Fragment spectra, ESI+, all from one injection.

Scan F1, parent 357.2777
357.2775 | 999 precursor,
221.1517 | 174 C14H21O2+ (C10H16 lost),
247.1697 | 174 C16H23O2+ (C8H14 lost),
195.1411 | 169,
99.0442 | 160 C5H7O2+,
135.1161 | 153 C10H15+,
275.2003 | 146 C18H27O2+ (C6H10 lost),
229.1960 | 143 C17H25+ (C7H12O2 lost),
201.1666 | 136,
175.1476 | 134 C13H19+ (C11H18O2 lost),
203.1844 | 134,
243.2119 | 127 C18H27+ (C6H10O2 lost),
339.2712 | 127 C24H35O+ (H2O lost),
189.1653 | 122 C14H21+ (C10H16O2 lost),
301.2072 | 115,
216.1796 | 103,
229.1435 | 99,
261.1848 | 99 C17H25O2+ (C7H12 lost),
161.1331 | 96 C12H17+ (C12H20O2 lost),
133.0956 | 92,
147.0819 | 92 C10H11O+,
159.1154 | 89 C12H15+ (C12H22O2 lost),
107.0804 | 85,
149.1698 | 85,
177.1659 | 85 C13H21+ (C11H16O2 lost),
123.1163 | 82 C9H15+,
91.0533 | 80 C7H7+,
159.0927 | 80
Annotation?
Ion formula C24H37O2+; adduct and structure open. Confidence 0.92. RT = 5.4 min

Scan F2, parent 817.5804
373.2731 | 999 C24H37O3+,
391.2824 | 956 C24H39O4+,
355.2645 | 860 C24H35O2+,
374.2780 | 258,
392.2840 | 240,
817.5716 | 215,
356.2645 | 213,
337.2496 | 186 C24H33O+,
375.2954 | 121,
338.2634 | 113,
373.2227 | 106 C19H33O7+,
343.2523 | 104,
159.1180 | 92 C12H15+,
173.1343 | 90 C13H17+,
391.2379 | 90 C30H31+,
227.1832 | 78,
319.2379 | 76,
235.1673 | 74 C15H23O2+,
121.0634 | 72 C8H9O+,
201.1705 | 72,
221.1536 | 70 C14H21O2+,
409.2835 | 70 C20H41O8+,
163.1775 | 68,
391.4449 | 68,
692.2170 | 68,
296.2113 | 66,
335.1898 | 66,
781.3358 | 66
Best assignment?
Ion formula probably C48H81O10+. Confidence 0.87. RT = 4.4 min

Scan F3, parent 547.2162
547.2178 | 999 precursor,
285.1357 | 405 C14H21O6+,
267.1563 | 300,
466.4805 | 176,
305.1387 | 147,
209.0459 | 134 C10H9O5+,
232.0900 | 127,
301.1000 | 127,
267.7826 | 114,
178.1418 | 111,
163.0741 | 108,
399.1560 | 108,
223.1369 | 104,
307.1045 | 104 C12H19O9+,
163.1072 | 101,
299.1507 | 101 C15H23O6+,
542.9584 | 101,
152.0813 | 98,
296.1718 | 98,
347.1201 | 98,
513.6613 | 98,
169.1389 | 95,
213.0907 | 95,
233.0557 | 95 C14H10NaO2+,
286.1511 | 95,
287.1154 | 95 C13H19O7+,
529.1630 | 95,
282.0894 | 91
Which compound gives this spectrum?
Ion C26H36NaO11+, likely [M+Na]+ of C26H36O11; structure open. Another ion of the same compound would help confirm this. Confidence 0.90. RT = 3.0 min

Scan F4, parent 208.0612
162.0551 | 999 C9H8NO2+ (CH2O2 lost),
208.0619 | 408 precursor,
163.0576 | 250,
190.0502 | 236 C10H8NO3+ (H2O lost),
144.0296 | 144 C5H6NO4+ (C5H4 lost),
134.0580 | 120,
115.0747 | 109,
162.0862 | 109,
191.0597 | 109,
161.8935 | 95,
191.1092 | 95,
203.0314 | 95,
189.1349 | 91,
191.1505 | 91,
191.9692 | 88,
149.0899 | 84,
163.0383 | 81 C9H7O3+ (CH3NO lost),
151.0709 | 70
What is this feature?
Ion formula C10H10NO4+; adduct and structure open. Confidence 0.94. RT = 2.0 min

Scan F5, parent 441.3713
441.3766 | 999 precursor,
423.3622 | 444 C30H47O+ (H2O lost),
229.1958 | 250 C17H25+,
163.1478 | 243 C12H19+,
203.1799 | 227 C15H23+,
247.2089 | 197,
217.1960 | 180 C16H25+,
422.3589 | 178,
207.1738 | 173 C14H23O+,
215.1773 | 166 C16H23+,
177.1651 | 153 C13H21+,
95.0848 | 141 C7H11+,
109.1018 | 139 C8H13+,
248.2086 | 134,
149.1350 | 132,
133.0871 | 130,
137.1342 | 130 C10H17+,
195.1789 | 130,
175.1501 | 127 C13H19+,
193.1645 | 123,
201.1643 | 123 C15H21+,
275.2410 | 120,
189.1672 | 116,
230.2008 | 116,
189.1463 | 109,
221.1912 | 109 C15H25O+,
405.3525 | 106 C30H45+ (2 H2O lost),
205.1998 | 104
What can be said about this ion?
Ion formula C30H49O2+; adduct and structure open. Class: Prenol lipids. Confidence 0.97. RT = 6.6 min

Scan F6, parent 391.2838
355.2654 | 999 C24H35O2+ (2 H2O lost),
391.2837 | 922 precursor,
356.2675 | 620,
373.2751 | 522 C24H37O3+ (H2O lost),
337.2490 | 425 C24H33O+ (3 H2O lost),
159.1187 | 379 C12H15+,
374.2746 | 323,
213.1619 | 251 C16H21+ (C8H18O4 lost),
193.1352 | 246,
209.0513 | 246,
373.2344 | 236,
244.7793 | 210,
258.2067 | 195,
91.0595 | 190,
227.1778 | 184 C17H23+ (C7H16O4 lost),
389.1918 | 174,
161.1340 | 169 C12H17+,
191.1422 | 169 C13H19O+,
161.0858 | 164,
185.1333 | 164 C14H17+,
232.1441 | 164,
267.0851 | 159,
133.1014 | 154 C10H13+,
175.1427 | 154,
205.1251 | 154,
223.1514 | 154,
375.2539 | 154 C23H35O4+ (CH4 lost),
139.1105 | 149 C9H15O+
What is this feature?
Ion formula C24H39O4+; adduct and structure open. Confidence 0.98. RT = 4.5 min

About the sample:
Species named by the depositors: Homo sapiens
Acquired on: maXis
Study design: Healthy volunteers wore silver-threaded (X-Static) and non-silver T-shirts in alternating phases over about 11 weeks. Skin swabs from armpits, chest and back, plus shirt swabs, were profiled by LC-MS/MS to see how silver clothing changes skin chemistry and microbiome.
Time: Week 11
Material: shirt swab
Method: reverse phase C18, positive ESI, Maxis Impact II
Data set: Lululemon clothes study
MassIVE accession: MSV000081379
